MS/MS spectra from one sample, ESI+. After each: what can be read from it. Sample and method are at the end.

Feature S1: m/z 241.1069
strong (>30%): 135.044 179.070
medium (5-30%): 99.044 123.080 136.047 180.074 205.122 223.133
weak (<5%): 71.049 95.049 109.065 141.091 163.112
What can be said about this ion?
Ion C12H17O5+, likely [M+H]+ of C12H16O5; structure open. Likely class: Benzene and substituted derivatives. Observed at 2.0 min.
Annotated peaks: 71.049 C4H7O+; 95.049 C6H7O+; 99.044 C5H7O2+; 123.080 C8H11O+; 135.044 C8H7O2+; 141.091 C8H13O2+; 163.112 C11H15O+ loss of CH2O4; 179.070 C10H11O3+ loss of C2H6O2

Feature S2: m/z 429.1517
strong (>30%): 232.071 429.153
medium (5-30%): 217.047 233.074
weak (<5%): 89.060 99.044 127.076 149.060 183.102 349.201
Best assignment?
Ion C21H26NaO8+, likely [M+Na]+ of C21H26O8; structure open. Observed at 2.4 min.
Annotated peaks: 89.060 C4H9O2+; 149.060 C9H9O2+; 217.047 C10H10NaO4+; 232.071 C11H13NaO4+•; 429.153 C21H26NaO8+ precursor
Ranked candidates for C21H26O8 [M+Na]+: COc1cc(C(O)C(CO)Oc2c(OC)cc(C=CCO)cc2OC)ccc1O (0.15); not listed (0.85)

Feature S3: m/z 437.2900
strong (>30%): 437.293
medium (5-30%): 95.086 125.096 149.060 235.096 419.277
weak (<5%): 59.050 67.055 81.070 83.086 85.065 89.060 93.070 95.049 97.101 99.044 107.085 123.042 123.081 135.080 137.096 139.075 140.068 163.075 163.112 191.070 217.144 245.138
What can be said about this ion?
Tentative composition C25H41O6+. Observed at 2.8 min.
Annotated peaks: 59.050 C3H7O+; 67.055 C5H7+; 81.070 C6H9+; 83.086 C6H11+; 85.065 C5H9O+; 93.070 C7H9+; 95.049 C6H7O+; 95.086 C7H11+; 97.101 C7H13+; 99.044 C5H7O2+; 107.085 C8H11+; 123.081 C8H11O+; 125.096 C8H13O+; 135.080 C9H11O+; 137.096 C9H13O+; 139.075 C8H11O2+; 149.060 C9H9O2+; 163.075 C10H11O2+; 163.112 C11H15O+; 191.070 C11H11O3+; 217.144 C11H21O4+; 235.096 C13H15O4+; 245.138 C12H21O5+; 419.277 C25H39O5+ loss of H2O; 437.293 C25H41O6+ precursor

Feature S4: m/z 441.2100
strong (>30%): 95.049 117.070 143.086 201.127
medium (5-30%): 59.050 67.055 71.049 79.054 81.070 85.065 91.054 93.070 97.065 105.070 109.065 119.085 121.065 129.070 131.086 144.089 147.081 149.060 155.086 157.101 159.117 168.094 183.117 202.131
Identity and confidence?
Ion C22H33O9+, likely [M+H]+ of C22H32O9; structure open. Observed at 3.2 min.
Annotated peaks: 59.050 C3H7O+; 67.055 C5H7+; 71.049 C4H7O+; 79.054 C6H7+; 81.070 C6H9+; 85.065 C5H9O+; 91.054 C7H7+; 93.070 C7H9+; 95.049 C6H7O+; 97.065 C6H9O+; 105.070 C8H9+; 109.065 C7H9O+; 117.070 C9H9+; 119.085 C9H11+; 121.065 C8H9O+; 129.070 C10H9+; 131.086 C10H11+; 143.086 C11H11+; 147.081 C10H11O+; 149.060 C9H9O2+; 155.086 C12H11+; 157.101 C12H13+; 159.117 C12H15+; 183.117 C14H15+; 201.127 C14H17O+

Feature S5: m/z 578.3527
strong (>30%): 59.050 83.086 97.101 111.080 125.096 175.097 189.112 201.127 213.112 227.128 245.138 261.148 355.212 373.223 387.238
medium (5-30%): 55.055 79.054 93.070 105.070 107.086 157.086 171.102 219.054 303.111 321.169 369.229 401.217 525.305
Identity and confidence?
The ion is C28H52NO11+. Likely class: Glycerolipids. Observed at 3.5 min.
Annotated peaks: 55.055 C4H7+; 59.050 C3H7O+; 79.054 C6H7+; 83.086 C6H11+; 93.070 C7H9+; 97.101 C7H13+; 105.070 C8H9+; 107.086 C8H11+; 111.080 C7H11O+; 125.096 C8H13O+; 157.086 C8H13O3+; 171.102 C9H15O3+; 175.097 C8H15O4+; 189.112 C9H17O4+; 201.127 C14H17O+; 213.112 C11H17O4+; 227.128 C12H19O4+; 245.138 C12H21O5+; 261.148 C16H21O3+; 303.111 C16H17NO5+•; 355.212 C19H31O6+; 369.229 C20H33O6+; 373.223 C19H33O7+; 387.238 C20H35O7+; 401.217 C20H33O8+; 525.305 C28H45O9+ loss of 2 H2O + NH3

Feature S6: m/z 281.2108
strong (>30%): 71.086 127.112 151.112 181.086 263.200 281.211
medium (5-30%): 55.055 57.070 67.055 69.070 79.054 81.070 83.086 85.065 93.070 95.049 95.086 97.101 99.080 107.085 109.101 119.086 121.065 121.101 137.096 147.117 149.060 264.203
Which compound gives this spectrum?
Ion C17H29O3+, likely [M+H]+ of C17H28O3; structure open. Observed at 3.8 min.
Annotated peaks: 55.055 C4H7+; 57.070 C4H9+; 67.055 C5H7+; 69.070 C5H9+; 71.086 C5H11+; 79.054 C6H7+; 81.070 C6H9+; 83.086 C6H11+; 85.065 C5H9O+; 93.070 C7H9+; 95.049 C6H7O+; 95.086 C7H11+; 97.101 C7H13+; 99.080 C6H11O+; 107.085 C8H11+; 109.101 C8H13+; 119.086 C9H11+; 121.065 C8H9O+; 121.101 C9H13+; 127.112 C8H15O+; 137.096 C9H13O+; 147.117 C11H15+; 149.060 C9H9O2+; 151.112 C10H15O+; 181.086 C10H13O3+; 263.200 C17H27O2+ loss of H2O; 281.211 C17H29O3+ precursor
Ranked candidates for C17H28O3 [M+H]+: 5-Pentyl-2-furanoctanoic acid, CCCCCc1ccc(CCCCCCCC(=O)O)o1 (0.34); not listed (0.66)

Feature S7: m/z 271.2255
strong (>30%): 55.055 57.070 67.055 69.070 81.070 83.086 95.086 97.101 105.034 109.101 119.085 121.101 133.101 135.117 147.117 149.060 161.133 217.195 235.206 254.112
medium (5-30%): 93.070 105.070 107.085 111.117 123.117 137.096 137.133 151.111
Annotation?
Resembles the [M+H]+ spectrum of FA 18:1;O2 (m/z 315.2530); the precursor differs by -C2H4O. So [M+H]+ of C16H30O3. Treat the relationship as a lead only. Observed at 3.9 min.
Annotated peaks: 55.055 C4H7+; 57.070 C4H9+; 67.055 C5H7+; 69.070 C5H9+; 81.070 C6H9+; 83.086 C6H11+; 93.070 C7H9+; 95.086 C7H11+; 97.101 C7H13+; 107.085 C8H11+; 109.101 C8H13+; 119.085 C9H11+; 121.101 C9H13+; 123.117 C9H15+; 133.101 C10H13+; 135.117 C10H15+; 137.133 C10H17+; 147.117 C11H15+; 217.195 C16H25+ loss of 3 H2O; 235.206 C16H27O+ loss of 2 H2O

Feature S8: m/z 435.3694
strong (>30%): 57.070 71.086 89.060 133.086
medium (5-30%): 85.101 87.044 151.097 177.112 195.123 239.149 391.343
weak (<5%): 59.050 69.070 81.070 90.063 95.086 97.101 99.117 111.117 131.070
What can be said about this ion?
The ion is C24H51O6+. Observed at 5.0 min.
Annotated peaks: 57.070 C4H9+; 69.070 C5H9+; 71.086 C5H11+; 85.101 C6H13+; 87.044 C4H7O2+; 95.086 C7H11+; 97.101 C7H13+; 131.070 C6H11O3+; 151.097 C6H15O4+; 195.123 C8H19O5+; 239.149 C10H23O6+; 391.343 C22H47O5+ loss of C2H4O

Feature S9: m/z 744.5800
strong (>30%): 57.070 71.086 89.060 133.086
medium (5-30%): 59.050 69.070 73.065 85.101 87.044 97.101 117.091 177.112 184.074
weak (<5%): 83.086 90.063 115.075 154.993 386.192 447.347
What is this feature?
Ion C38H82NO12+, likely [M+NH4]+ of C38H78O12; structure open. Likely class: Organooxygen compounds. Observed at 5.4 min.
Annotated peaks: 57.070 C4H9+; 59.050 C3H7O+; 69.070 C5H9+; 71.086 C5H11+; 73.065 C4H9O+; 85.101 C6H13+; 87.044 C4H7O2+; 89.060 C4H9O2+; 97.101 C7H13+; 117.091 C6H13O2+; 133.086 C6H13O3+; 177.112 C8H17O4+; 184.074 C9H12O4+•
Ranked candidates for C38H78O12 [M+NH4]+: CCCCCCCCCCCCCCCCOCCOCCOCCOCCOCCOCCOCCOCCOCCOCCOCCO (0.44); not listed (0.56)

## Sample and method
Source: Homo sapiens
Mass spectrometer: Q Exactive
Extract: ethanol-water (9:1)
Material: oral cavity swab
Time: day 1
Method: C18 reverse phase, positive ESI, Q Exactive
Keywords: SEED, untargeted metabolomics, fecal
Accession: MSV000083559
